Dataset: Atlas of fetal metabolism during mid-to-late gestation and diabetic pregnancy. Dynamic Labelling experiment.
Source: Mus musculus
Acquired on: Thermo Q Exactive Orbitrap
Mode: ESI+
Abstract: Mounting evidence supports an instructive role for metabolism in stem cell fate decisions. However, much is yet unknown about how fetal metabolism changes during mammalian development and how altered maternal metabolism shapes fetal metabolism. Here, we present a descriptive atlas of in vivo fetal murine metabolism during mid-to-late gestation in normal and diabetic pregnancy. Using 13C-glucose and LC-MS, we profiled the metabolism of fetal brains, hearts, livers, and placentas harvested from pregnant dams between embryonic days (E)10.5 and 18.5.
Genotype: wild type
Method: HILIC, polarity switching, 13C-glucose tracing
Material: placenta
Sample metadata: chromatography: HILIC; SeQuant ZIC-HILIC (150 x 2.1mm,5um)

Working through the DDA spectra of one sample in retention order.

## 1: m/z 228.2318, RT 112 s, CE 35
- 57.071 (35) <C4H9+>
- 69.071 (22) <C5H9+>
- 71.050 (10) <C4H7O+>
- 71.086 (37) <C5H11+>
- 74.061 (40) <C3H8NO+>
- 81.070 (11) <C6H9+>
- 83.086 (20) <C6H11+>
- 85.102 (15) <C6H13+>
- 86.061 (9) <C4H8NO+>
- 88.076 (201) <C4H10NO+>
- 95.086 (20) <C7H11+>
- 97.102 (11) <C7H13+>
- 100.076 (11) <C5H10NO+>
- 102.092 (122) <C5H12NO+>
- 109.101 (16) <C8H13+>
- 116.107 (40) <C6H14NO+>
- 130.123 (14) <C7H16NO+ loss of C7H14>
- 144.138 (6)
- 228.232 (1000) <C14H30NO+ precursor>
[M+H]+ of C14H29NO: Tetradecanamide, CCCCCCCCCCCCCC(N)=O, or an isomer much like it. Likely class: Fatty Acyls.
Possible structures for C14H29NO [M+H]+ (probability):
  93% Tetradecanamide, CCCCCCCCCCCCCC(N)=O
  7% none of these

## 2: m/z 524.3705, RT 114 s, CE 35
- 60.082 (37)
- 86.097 (179) <C5H12N+>
- 104.107 (601) <C5H14NO+>
- 125.000 (71) <C2H6O4P+>
- 184.073 (1000) <C5H15NO4P+>
- 341.304 (23)
[M+H]+ of LPC 18:0, C26H54NO7P (rule-based lipid annotation).

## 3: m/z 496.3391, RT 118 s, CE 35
- 60.082 (38)
- 86.097 (198) <C5H12N+>
- 104.107 (622) <C5H14NO+>
- 125.000 (77) <C2H6O4P+>
- 184.073 (1000) <C5H15NO4P+>
- 313.274 (33)
[M+H]+ of LPC 16:0, C24H50NO7P (rule-based lipid annotation).

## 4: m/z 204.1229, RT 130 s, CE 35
- 65.977 (81)
- 86.097 (1000) <C5H12N+>
- 87.100 (458)
- 93.043 (88)
- 94.877 (80)
- 101.017 (90)
- 112.987 (97)
- 120.934 (98)
- 158.118 (142) <C8H16NO2+ loss of CH2O2>
- 161.096 (95)
Composition C9H18NO4+; not identified further.

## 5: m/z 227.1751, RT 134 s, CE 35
- 66.012 (8)
- 69.070 (35) <C5H9+>
- 79.055 (22) <C6H7+>
- 96.081 (238) <C6H10N+>
- 97.065 (23) <C6H9O+>
- 113.108 (53) <C6H13N2+>
- 114.092 (263) <C6H12NO+>
- 115.076 (22) <C6H11O2+>
- 141.030 (12)
- 158.963 (12)
- 209.165 (180) <C12H21N2O+ loss of H2O>
- 227.175 (1000) <C12H23N2O2+ precursor>
Composition C12H23N2O2+; not identified further.

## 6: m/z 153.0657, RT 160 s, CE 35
- 79.055 (12) <C6H7+ loss of CH2N2O2>
- 80.050 (11) <C5H6N+ loss of C2H3NO2>
- 87.098 (10)
- 92.050 (89) <C6H6N+ loss of CH3NO2>
- 107.086 (13)
- 108.045 (41) <C6H6NO+ loss of CH3NO>
- 125.096 (24)
- 126.055 (13) <C6H8NO2+ loss of HCN>
- 136.039 (128) <C7H6NO2+ loss of NH3>
- 143.962 (11)
- 153.066 (1000) <C7H9N2O2+ precursor>
C7H9N2O2+; most likely C7H8N2O2 as [M+H]+. No structure assigned.
Possible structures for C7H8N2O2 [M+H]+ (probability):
  44% N1-Methyl-4-pyridone-3-carboxamide, Cn1ccc(=O)c(C(N)=O)c1
  9% 5-methyl-4-oxo-3H-pyridine-3-carboxamide, CC1=CN=CC(C(N)=O)C1=O
  4% 3-Amino-4-hydroxybenzamide, NC(=O)c1ccc(O)c(N)c1
  3% 6-methyl-4-oxo-1H-pyridine-3-carboxamide, Cc1cc(=O)c(C(N)=O)c[nH]1
  3% 5-amino-2-hydroxybenzamide, NC(=O)c1cc(N)ccc1O
  37% none of these

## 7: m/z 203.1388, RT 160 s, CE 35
- 86.097 (1000) <C5H12N+>
- 132.102 (37)
- 161.096 (33)
Composition C9H19N2O3+; not identified further. Likely class: Carboxylic acids and derivatives.
Possible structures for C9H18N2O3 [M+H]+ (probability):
  30% Ala-Ile, CCC(C)C(NC(=O)C(C)N)C(=O)O
  13% Ala-Leu, CC(C)CC(NC(=O)C(C)N)C(=O)O
  57% none of these

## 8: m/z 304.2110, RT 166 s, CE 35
- 58.066 (31)
- 60.082 (93) <C3H10N+>
- 85.029 (1000) <C4H5O2+>
- 91.055 (181) <C7H7+>
- 97.101 (47) <C7H13+>
- 103.039 (48) <C4H7O3+>
- 125.097 (83) <C8H13O+>
- 126.055 (27)
- 144.102 (27)
- 145.050 (82) <C6H9O4+>
- 212.237 (83)
- 304.213 (120) <C15H30NO5+ precursor>
[M+H]+ of CAR 8:0;O, C15H29NO5 (rule-based lipid annotation).

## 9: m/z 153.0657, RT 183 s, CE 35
- 72.920 (6)
- 98.973 (7)
- 110.060 (26) <C6H8NO+ loss of HNCO>
- 126.055 (23) <C6H8NO2+ loss of HCN>
- 136.039 (24) <C7H6NO2+ loss of NH3>
- 153.066 (1000) <C7H9N2O2+ precursor>
C7H9N2O2+; most likely C7H8N2O2 as [M+H]+. No structure assigned.
Possible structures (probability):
  48% N1-Methyl-2-pyridone-5-carboxamide, Cn1cc(C(N)=O)ccc1=O as [M+H]+
  5% 5-hydroxy-1-methylpyridin-1-ium-3-carboxamide, C[n+]1cc(O)cc(C(N)=O)c1 as [M]+
  47% none of these

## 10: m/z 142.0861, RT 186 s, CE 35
- 68.050 (100) <C4H6N+ loss of C3H6O2>
- 69.071 (22) <C5H9+ loss of C2H3NO2>
- 83.050 (22) <C5H7O+ loss of C2H5NO>
- 85.029 (17)
- 96.081 (366) <C6H10N+ loss of CH2O2>
- 98.061 (28) <C5H8NO+ loss of C2H4O>
- 114.092 (61) <C6H12NO+ loss of CO>
- 137.107 (36)
- 142.086 (1000) <C7H12NO2+ precursor>
Composition C7H12NO2+; not identified further.

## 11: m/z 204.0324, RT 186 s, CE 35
- 61.090 (49)
- 67.088 (48)
- 73.029 (225) <C3H5O2+>
- 84.045 (108) <C4H6NO+>
- 86.006 (1000) <C3H4NS+>
- 88.040 (65)
- 96.045 (66) <C5H6NO+>
- 100.040 (548) <C4H6NO2+>
- 128.017 (320) <C5H6NOS+ loss of C2H4O3>
- 129.996 (62) <C4H4NO2S+ loss of C3H6O2>
- 132.011 (766) <C4H6NO2S+ loss of C3H4O2>
- 140.016 (103) <C6H6NOS+ loss of CH2O2 + H2O>
- 144.849 (68)
- 158.027 (188) <C6H8NO2S+ loss of CH2O2>
- 174.022 (561) <C6H8NO3S+ loss of CH2O>
- 186.022 (409) <C7H8NO3S+ loss of H2O>
- 204.033 (291) <C7H10NO4S+ precursor>
Tentative composition C7H10NO4S+.
Possible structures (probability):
  6% Cystathionine ketimine, O=C(O)C1=NC(C(=O)O)CCSC1 as [M+H]+
  5% O=C(O)C1CSC(C(CO)C(=O)O)N1 as [M+H-H2O]+ (in silico)
  5% 2-(2-oxopropanoyl)-1,3-thiazolidine-4-carboxylic acid, CC(=O)C(=O)C1NC(C(=O)O)CS1 as [M+H]+
  84% none of these

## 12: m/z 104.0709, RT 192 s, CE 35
- 58.066 (579) <C3H8N+ loss of CH2O2>
- 60.081 (162) <C3H10N+ loss of CO2>
- 62.930 (492)
- 86.061 (933) <C4H8NO+ loss of H2O>
- 104.071 (1000) <C4H10NO2+ precursor>
C4H10NO2+; most likely C4H9NO2 as [M+H]+. No structure assigned.
Possible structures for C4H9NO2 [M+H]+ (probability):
  23% 3-aminoisobutanoic acid, CC(CN)C(=O)O
  77% none of these

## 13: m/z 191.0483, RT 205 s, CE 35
- 76.022 (79) <C2H6NS+>
- 76.040 (73) <C2H6NO2+>
- 88.022 (1000) <C3H6NS+>
- 174.022 (52) <C6H8NO3S+ loss of NH3>
- 191.048 (62) <C6H11N2O3S+ precursor>
C6H11N2O3S+; most likely C6H10N2O3S as [M+H]+. No structure assigned.
Possible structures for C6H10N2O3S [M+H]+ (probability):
  19% 2-[[(4R)-1,3-thiazolidine-4-carbonyl]amino]acetic acid, O=C(O)CNC(=O)C1CSCN1 (in silico)
  81% none of these

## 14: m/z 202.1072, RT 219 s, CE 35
- 62.061 (148) <C2H8NO+>
- 69.070 (82) <C5H9+>
- 70.921 (67)
- 72.045 (193) <C3H6NO+>
- 73.029 (234) <C3H5O2+>
- 85.065 (184) <C5H9O+>
- 95.049 (90) <C6H7O+>
- 98.024 (326) <C4H4NO2+>
- 100.039 (152) <C4H6NO2+>
- 102.092 (488) <C5H12NO+>
- 116.035 (538) <C4H6NO3+ loss of C5H10O>
- 124.076 (358) <C7H10NO+ loss of C2H6O3>
- 131.070 (102) <C6H11O3+ loss of C3H5NO>
- 142.086 (525) <C7H12NO2+ loss of C2H4O2>
- 160.097 (237) <C7H14NO3+ loss of C2H2O>
- 184.097 (363) <C9H14NO3+ loss of H2O>
- 202.107 (1000) <C9H16NO4+ precursor>
Composition C9H16NO4+; not identified further.

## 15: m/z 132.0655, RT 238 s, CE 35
- 58.030 (84)
- 60.045 (77) <C2H6NO+ loss of C3H4O2>
- 72.045 (1000) <C3H6NO+ loss of C2H4O2>
- 81.110 (76)
- 86.061 (181) <C4H8NO+ loss of CH2O2>
- 86.097 (466)
- 90.055 (668) <C3H8NO2+ loss of C2H2O>
- 91.055 (108)
- 104.058 (425)
- 114.055 (979) <C5H8NO2+ loss of H2O>
- 120.953 (84)
- 132.066 (164) <C5H10NO3+ precursor>
C5H10NO3+; most likely C5H9NO3 as [M+H]+. No structure assigned.
Possible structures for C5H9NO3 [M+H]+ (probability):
  43% N-Acetyl-beta-alanine, CC(=O)NCCC(=O)O
  14% N-acetylalanine, CC(=O)NC(C)C(=O)O
  43% none of these

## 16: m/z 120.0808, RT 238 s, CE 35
- 74.061 (5)
- 91.055 (22) <C7H7+ loss of CH3N>
- 93.070 (64) <C7H9+ loss of HCN>
- 103.055 (231) <C8H7+ loss of NH3>
- 120.081 (1000) <C8H10N+ precursor>
Composition C8H10N+; not identified further.

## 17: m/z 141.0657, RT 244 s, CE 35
- 95.061 (1000) <C5H7N2+ loss of CH2O2>
- 141.066 (246) <C6H9N2O2+ precursor>
C6H9N2O2+; most likely C6H8N2O2 as [M+H]+. No structure assigned.
Possible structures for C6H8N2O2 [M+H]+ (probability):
  26% Methylimidazoleacetic acid, Cn1cnc(CC(=O)O)c1
  74% none of these

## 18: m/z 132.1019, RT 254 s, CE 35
- 58.066 (101) <C3H8N+ loss of C3H6O2>
- 72.045 (70) <C3H6NO+ loss of C3H8O>
- 86.097 (1000) <C5H12N+ loss of CH2O2>
- 90.055 (46) <C3H8NO2+ loss of C3H6>
- 104.071 (49) <C4H10NO2+ loss of C2H4>
- 114.055 (83)
- 132.102 (806) <C6H14NO2+ precursor>
Composition C6H14NO2+; not identified further.
